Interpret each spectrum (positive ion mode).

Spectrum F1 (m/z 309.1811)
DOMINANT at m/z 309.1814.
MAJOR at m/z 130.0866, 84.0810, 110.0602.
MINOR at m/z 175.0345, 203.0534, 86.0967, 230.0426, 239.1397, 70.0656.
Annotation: Composition C16H25N2O4+; not identified further. Another ion of the same compound would help confirm this. (p = 0.93). It comes off at 1.5 min.
Peak assignments: 70.0656 C4H8N+; 84.0810 C5H10N+; 86.0967 C5H12N+; 110.0602 C6H8NO+; 130.0866 C6H12NO2+; 239.1397 C12H19N2O3+ loss of C4H6O; 309.1814 precursor

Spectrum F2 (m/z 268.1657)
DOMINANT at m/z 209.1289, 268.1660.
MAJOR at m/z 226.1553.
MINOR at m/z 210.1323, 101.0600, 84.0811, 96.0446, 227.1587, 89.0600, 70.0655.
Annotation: Ion C13H22N3O3+, likely [M+H]+ of C13H21N3O3; structure open. Likely class: Carboxylic acids and derivatives. (p = 0.89). It comes off at 1.3 min.
Chance of each structure for C13H21N3O3 [M+H]+: 21% CC(=O)NCCCCC1NC(=O)C2CCCN2C1=O (in silico); 79% not listed
Peak assignments: 70.0655 C4H8N+; 84.0811 C5H10N+; 96.0446 C5H6NO+; 101.0600 C5H9O2+; 209.1289 C11H17N2O2+ loss of C2H5NO; 226.1553 C11H20N3O2+ loss of C2H2O; 268.1660 precursor

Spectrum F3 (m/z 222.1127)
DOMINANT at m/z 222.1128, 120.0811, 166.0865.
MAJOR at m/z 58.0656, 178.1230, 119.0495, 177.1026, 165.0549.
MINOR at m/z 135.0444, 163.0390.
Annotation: Composition C12H16NO3+; not identified further. (p = 1.00). It comes off at 1.1 min.
Peak assignments: 58.0656 C3H8N+; 119.0495 C8H7O+; 120.0811 C8H10N+; 135.0444 C8H7O2+ loss of C4H9NO; 163.0390 C9H7O3+ loss of C3H9N; 165.0549 C9H9O3+ loss of C3H7N; 166.0865 C9H12NO2+ loss of C3H4O; 178.1230 C11H16NO+ loss of CO2; 222.1128 precursor

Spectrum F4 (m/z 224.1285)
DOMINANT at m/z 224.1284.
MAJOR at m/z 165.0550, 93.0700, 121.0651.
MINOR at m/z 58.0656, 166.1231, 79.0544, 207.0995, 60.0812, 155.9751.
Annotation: Composition C12H18NO3+; not identified further. (p = 1.00). It comes off at 1.2 min.
Peak assignments: 58.0656 C3H8N+; 60.0812 C3H10N+; 79.0544 C6H7+; 93.0700 C7H9+; 121.0651 C8H9O+; 165.0550 C9H9O3+ loss of C3H9N; 166.1231 C10H16NO+ loss of C2H2O2; 224.1284 precursor

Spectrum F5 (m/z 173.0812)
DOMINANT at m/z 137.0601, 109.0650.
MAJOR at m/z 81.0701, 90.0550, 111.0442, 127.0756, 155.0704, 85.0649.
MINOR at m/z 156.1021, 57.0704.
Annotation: Composition C8H13O4+; not identified further. (p = 1.00). It comes off at 1.5 min.
Peak assignments: 57.0704 C4H9+; 81.0701 C6H9+ loss of C2H4O4; 85.0649 C5H9O+ loss of C3H4O3; 109.0650 C7H9O+ loss of CH2O2 + H2O; 111.0442 C6H7O2+ loss of C2H6O2; 127.0756 C7H11O2+ loss of CH2O2; 137.0601 C8H9O2+ loss of 2 H2O; 155.0704 C8H11O3+ loss of H2O

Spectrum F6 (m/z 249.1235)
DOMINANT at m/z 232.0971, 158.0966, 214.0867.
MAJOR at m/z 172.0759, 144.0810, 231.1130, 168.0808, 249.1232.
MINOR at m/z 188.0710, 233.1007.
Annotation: Ion C13H17N2O3+, likely [M+H]+ of C13H16N2O3; structure open. (p = 0.78). It comes off at 1.4 min.
Chance of each structure for C13H16N2O3 [M+H]+: 19% 2-amino-3-[2-(2-hydroxyethyl)-1H-indol-3-yl]propanoic acid, NC(Cc1c(CCO)[nH]c2ccccc12)C(=O)O; 3% NC(CC12OCCC1Nc1ccccc12)C(=O)O; 3% NC(CC12CCOC1Nc1ccccc12)C(=O)O; 75% not listed
Peak assignments: 144.0810 C10H10N+; 158.0966 C11H12N+ loss of C2H5NO3; 168.0808 C12H10N+ loss of CH7NO3; 172.0759 C11H10NO+ loss of C2H7NO2; 188.0710 C11H10NO2+ loss of C2H7NO; 214.0867 C13H12NO2+ loss of H2O + NH3; 231.1130 C13H15N2O2+ loss of H2O; 232.0971 C13H14NO3+ loss of NH3; 249.1232 precursor

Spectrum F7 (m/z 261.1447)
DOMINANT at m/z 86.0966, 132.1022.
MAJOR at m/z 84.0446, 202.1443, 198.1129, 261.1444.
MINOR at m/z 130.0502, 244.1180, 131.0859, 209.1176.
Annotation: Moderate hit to gamma-Glutamylleucine, CC(C)CC(N=C(O)CCC(N)C(=O)O)C(=O)O; C11H20N2O5 as [M+H]+. The formula is firmer than the structure. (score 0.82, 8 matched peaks). It comes off at 1.2 min.
Peak assignments: 84.0446 C4H6NO+; 86.0966 C5H12N+; 130.0502 C5H8NO3+; 132.1022 C6H14NO2+; 198.1129 C10H16NO3+ loss of CH5NO2; 244.1180 C11H18NO5+ loss of NH3; 261.1444 precursor

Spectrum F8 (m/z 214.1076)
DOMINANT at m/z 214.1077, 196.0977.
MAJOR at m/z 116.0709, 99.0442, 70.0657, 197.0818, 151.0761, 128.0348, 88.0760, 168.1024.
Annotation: Composition C10H16NO4+; not identified further. (p = 1.00). It comes off at 1.3 min.
Peak assignments: 70.0657 C4H8N+; 88.0760 C4H10NO+; 99.0442 C5H7O2+; 116.0709 C5H10NO2+ loss of C5H6O2; 128.0348 C5H6NO3+ loss of C5H10O; 151.0761 C9H11O2+ loss of CH5NO2; 168.1024 C9H14NO2+ loss of CH2O2; 196.0977 C10H14NO3+ loss of H2O; 197.0818 C10H13O4+ loss of NH3; 214.1077 precursor

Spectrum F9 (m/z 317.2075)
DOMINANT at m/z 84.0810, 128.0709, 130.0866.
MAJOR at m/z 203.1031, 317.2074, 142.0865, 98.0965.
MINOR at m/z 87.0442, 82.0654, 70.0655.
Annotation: Ion C15H29N2O5+, likely [M+H]+ of C15H28N2O5; structure open. Likely class: Carboxylic acids and derivatives. (p = 0.87). It comes off at 1.4 min.
Peak assignments: 70.0655 C4H8N+; 82.0654 C5H8N+; 84.0810 C5H10N+; 87.0442 C4H7O2+; 98.0965 C6H12N+; 128.0709 C6H10NO2+; 130.0866 C6H12NO2+; 142.0865 C7H12NO2+; 203.1031 C8H15N2O4+; 317.2074 precursor

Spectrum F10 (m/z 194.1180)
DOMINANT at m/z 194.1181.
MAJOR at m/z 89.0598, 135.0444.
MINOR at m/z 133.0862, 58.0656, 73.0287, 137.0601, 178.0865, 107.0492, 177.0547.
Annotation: Composition C11H16NO2+; not identified further. (p = 0.93). It comes off at 1.2 min.
Chance of each structure for C11H16NO2 [M]+: 10% (4-carboxyphenyl)methyl-trimethylazanium, C[N+](C)(C)Cc1ccc(C(=O)O)cc1; 90% not listed
Peak assignments: 58.0656 C3H8N+; 73.0287 C3H5O2+; 107.0492 C7H7O+ loss of C4H9NO; 135.0444 C8H7O2+ loss of C3H9N; 137.0601 C8H9O2+ loss of C3H7N; 178.0865 C10H12NO2+ loss of CH4; 194.1181 precursor

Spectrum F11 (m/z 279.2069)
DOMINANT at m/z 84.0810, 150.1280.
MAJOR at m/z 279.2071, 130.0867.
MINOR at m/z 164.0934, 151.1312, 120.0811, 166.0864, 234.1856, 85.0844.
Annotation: Composition C16H27N2O2+; not identified further. Likely class: Carboxylic acids and derivatives. (p = 0.99). It comes off at 1.1 min.
Peak assignments: 84.0810 C5H10N+; 120.0811 C8H10N+; 130.0867 C6H12NO2+; 150.1280 C10H16N+; 166.0864 C9H12NO2+; 234.1856 C15H24NO+ loss of CH3NO; 279.2071 precursor

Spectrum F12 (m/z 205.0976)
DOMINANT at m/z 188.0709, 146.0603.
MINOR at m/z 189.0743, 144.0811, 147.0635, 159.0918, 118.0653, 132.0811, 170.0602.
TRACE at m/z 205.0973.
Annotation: Neutral formula C11H12N2O2 ([M+H]+); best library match Tryptophan, SMILES NC(Cc1c[nH]c2ccccc12)C(=O)O. The isomer O=C(O)CNCc1c[nH]c2ccccc12 fits about as well. Belongs to Indoles and derivatives. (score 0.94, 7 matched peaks). It comes off at 1.1 min.
Peak assignments: 118.0653 C8H8N+ loss of C3H5NO2; 132.0811 C9H10N+ loss of C2H3NO2; 144.0811 C10H10N+ loss of CH3NO2; 146.0603 C9H8NO+ loss of C2H5NO; 159.0918 C10H11N2+ loss of CH2O2; 170.0602 C11H8NO+ loss of H2O + NH3; 188.0709 C11H10NO2+ loss of NH3; 205.0973 precursor

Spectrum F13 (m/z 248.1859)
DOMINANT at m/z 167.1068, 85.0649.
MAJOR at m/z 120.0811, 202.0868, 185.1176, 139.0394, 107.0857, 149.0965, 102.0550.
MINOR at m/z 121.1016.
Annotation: Composition C12H26NO4+; not identified further. (p = 0.99). It comes off at 1.5 min.
Peak assignments: 85.0649 C5H9O+; 107.0857 C8H11+; 121.1016 C9H13+; 149.0965 C10H13O+ loss of C2H13NO3; 167.1068 C10H15O2+ loss of C2H11NO2; 185.1176 C10H17O3+ loss of C2H9NO

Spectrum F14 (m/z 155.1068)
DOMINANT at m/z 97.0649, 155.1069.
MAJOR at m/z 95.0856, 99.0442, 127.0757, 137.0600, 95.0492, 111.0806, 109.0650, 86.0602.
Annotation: Composition C9H15O2+; not identified further. (p = 1.00). It comes off at 1.4 min.
Peak assignments: 95.0492 C6H7O+ loss of C3H8O; 95.0856 C7H11+ loss of C2H4O2; 97.0649 C6H9O+ loss of C3H6O; 99.0442 C5H7O2+ loss of C4H8; 109.0650 C7H9O+ loss of C2H6O; 111.0806 C7H11O+ loss of C2H4O; 127.0757 C7H11O2+ loss of C2H4; 155.1069 precursor

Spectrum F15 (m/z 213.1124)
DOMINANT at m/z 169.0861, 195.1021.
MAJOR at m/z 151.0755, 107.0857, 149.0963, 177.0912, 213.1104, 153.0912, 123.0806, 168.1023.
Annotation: Composition C11H17O4+; not identified further. (p = 1.00). It comes off at 1.5 min.
Peak assignments: 107.0857 C8H11+; 123.0806 C8H11O+ loss of C3H6O3; 149.0963 C10H13O+ loss of CH2O2 + H2O; 151.0755 C9H11O2+ loss of C2H6O2; 153.0912 C9H13O2+ loss of C2H4O2; 169.0861 C9H13O3+ loss of C2H4O; 177.0912 C11H13O2+ loss of 2 H2O; 195.1021 C11H15O3+ loss of H2O; 213.1104 precursor

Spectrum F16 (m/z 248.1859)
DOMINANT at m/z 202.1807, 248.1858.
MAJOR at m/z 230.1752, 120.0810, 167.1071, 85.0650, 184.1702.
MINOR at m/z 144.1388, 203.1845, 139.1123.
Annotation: Ion C12H26NO4+, likely [M+H]+ of C12H25NO4; structure open. Likely class: Carboxylic acids and derivatives. (p = 0.97). It comes off at 1.2 min.
Chance of each structure for C12H25NO4 [M+H]+: 44% 2-[bis(2-hydroxypropyl)amino]-4-methylpentanoic acid, CC(C)CC(C(=O)O)N(CC(C)O)CC(C)O; 5% CCC(C)C(C(=O)O)N(CC(C)O)CC(C)O (in silico); 4% 2-[bis(2-hydroxypropyl)amino]hexanoic acid, CCCCC(C(=O)O)N(CC(C)O)CC(C)O; 47% not listed
Peak assignments: 85.0650 C5H9O+; 120.0810 C8H10N+; 139.1123 C9H15O+; 144.1388 C8H18NO+; 167.1071 C10H15O2+ loss of C2H11NO2; 184.1702 C11H22NO+ loss of CH2O2 + H2O; 202.1807 C11H24NO2+ loss of CH2O2; 230.1752 C12H24NO3+ loss of H2O; 248.1858 precursor

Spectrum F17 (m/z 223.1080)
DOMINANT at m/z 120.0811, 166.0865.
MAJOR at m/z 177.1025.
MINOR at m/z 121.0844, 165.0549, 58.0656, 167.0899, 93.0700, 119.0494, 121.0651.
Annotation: Glycyl-L-phenylalanine, C11H14N2O3, [M+H]+, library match (level 2). SMILES NCC(=O)NC(Cc1ccccc1)C(=O)O. It comes off at 1.0 min.
Peak assignments: 58.0656 C3H8N+; 93.0700 C7H9+ (*Cc1ccccc1); 119.0494 C8H7O+; 120.0811 C8H10N+ phenylalanine immonium; 121.0651 C8H9O+; 165.0549 C9H9O3+ loss of C2H6N2; 166.0865 C9H12NO2+ (*NC(Cc1ccccc1)C(=O)O); 177.1025 C10H13N2O+ loss of CH2O2

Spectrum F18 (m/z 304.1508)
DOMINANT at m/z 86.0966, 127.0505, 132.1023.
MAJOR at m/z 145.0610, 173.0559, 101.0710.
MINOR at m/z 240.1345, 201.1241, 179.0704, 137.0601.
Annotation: Ion C12H22N3O6+, likely [M+H]+ of C12H21N3O6; structure open. (p = 0.95). It comes off at 1.3 min.
Chance of each structure for C12H21N3O6 [M+H]+: 11% Gly-Asp-Leu, CC(C)CC(NC(=O)C(CC(=O)O)NC(=O)CN)C(=O)O; 11% Gly-Asp-Ile, CCC(C)C(NC(=O)C(CC(=O)O)NC(=O)CN)C(=O)O; 78% not listed
Peak assignments: 86.0966 C5H12N+; 101.0710 C4H9N2O+; 127.0505 C5H7N2O2+; 132.1023 C6H14NO2+; 137.0601 C8H9O2+; 145.0610 C5H9N2O3+; 173.0559 C6H9N2O4+; 179.0704 C10H11O3+; 201.1241 C9H17N2O3+; 240.1345 C11H18N3O3+ loss of CH2O2 + H2O

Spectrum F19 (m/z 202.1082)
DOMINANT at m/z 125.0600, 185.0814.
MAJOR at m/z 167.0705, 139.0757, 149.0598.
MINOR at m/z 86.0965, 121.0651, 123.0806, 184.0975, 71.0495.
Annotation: Ion C9H16NO4+, likely [M+NH4]+ of C9H12O4; structure open. (p = 0.94). It comes off at 1.1 min.
Peak assignments: 71.0495 C4H7O+; 121.0651 C8H9O+ loss of CH7NO3; 123.0806 C8H11O+ loss of CH5NO3; 125.0600 C7H9O2+ loss of C2H7NO2; 139.0757 C8H11O2+ loss of CH5NO2; 149.0598 C9H9O2+ loss of 2 H2O + NH3; 167.0705 C9H11O3+ loss of H2O + NH3; 184.0975 C9H14NO3+ loss of H2O; 185.0814 C9H13O4+ loss of NH3

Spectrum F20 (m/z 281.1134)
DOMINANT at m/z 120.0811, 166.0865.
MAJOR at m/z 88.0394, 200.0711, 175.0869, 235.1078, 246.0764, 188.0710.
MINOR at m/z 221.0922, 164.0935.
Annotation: Level 2: Asp-Phe | C13H16N2O5 | [M+H]+ | O=C(O)C(Cc1ccccc1)N=C(O)C(N)CC(=O)O. It comes off at 1.2 min.
Peak assignments: 88.0394 C3H6NO2+; 120.0811 C8H10N+ phenylalanine immonium; 166.0865 C9H12NO2+; 175.0869 C10H11N2O+; 200.0711 C12H10NO2+ loss of CH7NO3; 221.0922 C11H13N2O3+ (*C(N)C(O)=NC(Cc1ccccc1)C(=O)O); 235.1078 C12H15N2O3+ loss of CH2O2; 246.0764 C13H12NO4+ loss of H2O + NH3

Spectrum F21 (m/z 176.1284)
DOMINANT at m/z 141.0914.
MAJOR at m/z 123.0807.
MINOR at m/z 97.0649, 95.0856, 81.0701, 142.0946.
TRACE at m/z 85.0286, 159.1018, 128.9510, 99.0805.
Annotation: Ion C8H18NO3+, likely [M+NH4]+ of C8H14O3; structure open. (p = 0.92). It comes off at 1.5 min.
Peak assignments: 81.0701 C6H9+ loss of C2H9NO3; 95.0856 C7H11+ loss of CH7NO3; 97.0649 C6H9O+ loss of C2H9NO2; 123.0807 C8H11O+ loss of 2 H2O + NH3; 141.0914 C8H13O2+ loss of H2O + NH3

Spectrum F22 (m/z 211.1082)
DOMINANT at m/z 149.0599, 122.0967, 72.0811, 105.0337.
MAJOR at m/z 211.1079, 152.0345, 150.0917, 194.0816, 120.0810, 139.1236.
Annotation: Composition C10H15N2O3+; not identified further. (p = 1.00). It comes off at 1.6 min.
Peak assignments: 72.0811 C4H10N+; 105.0337 C7H5O+; 120.0810 C8H10N+ loss of C2H5NO3; 122.0967 C8H12N+ loss of C2H3NO3; 139.1236 C8H15N2+ loss of C2O3; 149.0599 C9H9O2+ loss of CH6N2O; 150.0917 C9H12NO+ loss of CH3NO2; 152.0345 C7H6NO3+ loss of C3H9N; 194.0816 C10H12NO3+ loss of NH3; 211.1079 precursor

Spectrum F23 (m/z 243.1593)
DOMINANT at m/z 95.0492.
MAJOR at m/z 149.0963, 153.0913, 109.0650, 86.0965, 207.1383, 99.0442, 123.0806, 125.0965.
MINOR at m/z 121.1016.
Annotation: C13H23O4+ fits the precursor and fragments; [M+H]+ of C13H22O4. Structure not assigned. It comes off at 1.5 min.
Peak assignments: 95.0492 C6H7O+; 99.0442 C5H7O2+; 109.0650 C7H9O+; 121.1016 C9H13+; 123.0806 C8H11O+; 125.0965 C8H13O+; 149.0963 C10H13O+ loss of C3H10O3; 153.0913 C9H13O2+ loss of C4H10O2; 207.1383 C13H19O2+ loss of 2 H2O

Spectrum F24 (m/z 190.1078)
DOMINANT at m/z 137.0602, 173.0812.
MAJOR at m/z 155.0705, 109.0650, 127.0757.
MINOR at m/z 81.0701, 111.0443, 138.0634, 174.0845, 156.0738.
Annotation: Composition C8H16NO4+; not identified further. (p = 1.00). It comes off at 1.5 min.
Peak assignments: 81.0701 C6H9+; 109.0650 C7H9O+ loss of CH7NO3; 111.0443 C6H7O2+ loss of C2H9NO2; 127.0757 C7H11O2+ loss of CH5NO2; 137.0602 C8H9O2+ loss of 2 H2O + NH3; 155.0705 C8H11O3+ loss of H2O + NH3; 173.0812 C8H13O4+ loss of NH3

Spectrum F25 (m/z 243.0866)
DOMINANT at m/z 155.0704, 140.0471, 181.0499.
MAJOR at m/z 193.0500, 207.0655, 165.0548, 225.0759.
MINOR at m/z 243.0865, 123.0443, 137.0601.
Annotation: Ion C11H15O6+, likely [M+H]+ of C11H14O6; structure open. Likely class: Organooxygen compounds. (p = 0.98). It comes off at 1.4 min.
Chance of each structure for C11H14O6 [M+H]+: 48% 2,3-dihydroxy-1-(4-hydroxy-3,5-dimethoxyphenyl)propan-1-one, COc1cc(C(=O)C(O)CO)cc(OC)c1O; 4% methyl 2-hydroxy-2-(4-hydroxy-3,5-dimethoxyphenyl)acetate, COC(=O)C(O)c1cc(OC)c(O)c(OC)c1; 48% not listed
Peak assignments: 123.0443 C7H7O2+; 137.0601 C8H9O2+; 140.0471 C7H8O3+•; 155.0704 C8H11O3+ loss of C3H4O3; 165.0548 C9H9O3+ loss of C2H6O3; 181.0499 C9H9O4+ loss of C2H6O2; 193.0500 C10H9O4+ loss of CH6O2; 207.0655 C11H11O4+ loss of 2 H2O; 225.0759 C11H13O5+ loss of H2O; 243.0865 precursor

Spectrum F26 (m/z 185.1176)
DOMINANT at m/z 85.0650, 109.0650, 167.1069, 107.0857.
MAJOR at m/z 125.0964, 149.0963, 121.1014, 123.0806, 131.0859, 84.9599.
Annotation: Composition C10H17O3+; not identified further. (p = 0.99). It comes off at 1.5 min.
Peak assignments: 85.0650 C5H9O+; 107.0857 C8H11+ loss of C2H6O3; 109.0650 C7H9O+ loss of C3H8O2; 121.1014 C9H13+ loss of CH2O2 + H2O; 123.0806 C8H11O+ loss of C2H6O2; 125.0964 C8H13O+ loss of C2H4O2; 131.0859 C10H11+ loss of 3 H2O; 149.0963 C10H13O+ loss of 2 H2O; 167.1069 C10H15O2+ loss of H2O

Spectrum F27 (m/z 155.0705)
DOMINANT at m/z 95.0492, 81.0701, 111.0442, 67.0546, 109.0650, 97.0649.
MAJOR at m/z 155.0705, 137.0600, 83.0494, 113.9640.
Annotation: Composition C8H11O3+; not identified further. (p = 1.00) Possibly an in-source product of F24. It comes off at 1.5 min.
Peak assignments: 67.0546 C5H7+ loss of C3H4O3; 81.0701 C6H9+ loss of C2H2O3; 83.0494 C5H7O+ loss of C3H4O2; 95.0492 C6H7O+ loss of C2H4O2; 97.0649 C6H9O+ loss of C2H2O2; 109.0650 C7H9O+ loss of CH2O2; 111.0442 C6H7O2+ loss of C2H4O; 137.0600 C8H9O2+ loss of H2O; 155.0705 precursor

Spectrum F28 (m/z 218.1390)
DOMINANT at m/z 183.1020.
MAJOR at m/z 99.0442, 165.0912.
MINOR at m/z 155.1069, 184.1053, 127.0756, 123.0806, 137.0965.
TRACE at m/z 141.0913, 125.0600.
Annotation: Composition C10H20NO4+; not identified further. (p = 1.00). It comes off at 1.7 min.
Peak assignments: 99.0442 C5H7O2+; 123.0806 C8H11O+ loss of C2H9NO3; 127.0756 C7H11O2+ loss of C3H9NO2; 137.0965 C9H13O+ loss of CH7NO3; 155.1069 C9H15O2+ loss of CH5NO2; 165.0912 C10H13O2+ loss of 2 H2O + NH3; 183.1020 C10H15O3+ loss of H2O + NH3

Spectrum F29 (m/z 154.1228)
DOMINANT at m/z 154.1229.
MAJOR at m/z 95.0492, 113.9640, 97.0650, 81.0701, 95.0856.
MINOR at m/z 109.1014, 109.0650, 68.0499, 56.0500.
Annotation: Composition C9H16NO+; not identified further. (p = 0.90). It comes off at 1.3 min.
Chance of each structure for C9H17NO2 [M+H-H2O]+: 28% gabapentin, NCC1(CC(=O)O)CCCCC1; 72% not listed
Peak assignments: 56.0500 C3H6N+ loss of C6H10O; 68.0499 C4H6N+ loss of C5H10O; 81.0701 C6H9+ loss of C3H7NO; 95.0492 C6H7O+ loss of C3H9N; 95.0856 C7H11+ loss of C2H5NO; 97.0650 C6H9O+ loss of C3H7N; 109.0650 C7H9O+ loss of C2H7N; 109.1014 C8H13+ loss of CH3NO; 154.1229 precursor

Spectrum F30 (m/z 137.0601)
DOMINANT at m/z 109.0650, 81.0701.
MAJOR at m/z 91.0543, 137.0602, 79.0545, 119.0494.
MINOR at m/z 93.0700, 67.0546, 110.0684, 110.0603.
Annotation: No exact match. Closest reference: 4-Methylcatechol, Cc1ccc(O)c(O)c1 ([M+H]+ 125.0597), shifted by +12.0000 (+C). That gives C8H8O2 ([M+H]+). The scaffold is a hypothesis. Possibly an in-source product of F24. It comes off at 1.5 min.
Peak assignments: 67.0546 C5H7+ loss of C3H2O2; 79.0545 C6H7+ loss of C2H2O2; 81.0701 C6H9+ loss of C2O2; 91.0543 C7H7+ loss of CH2O2; 93.0700 C7H9+ loss of CO2; 109.0650 C7H9O+ loss of CO; 119.0494 C8H7O+ loss of H2O; 137.0602 precursor

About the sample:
Organism: Homo sapiens
MS platform: Q Exactive
Study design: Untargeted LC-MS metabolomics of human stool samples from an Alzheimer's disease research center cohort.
Material: stool
Project: U19 Stanford ADRC Samples
MassIVE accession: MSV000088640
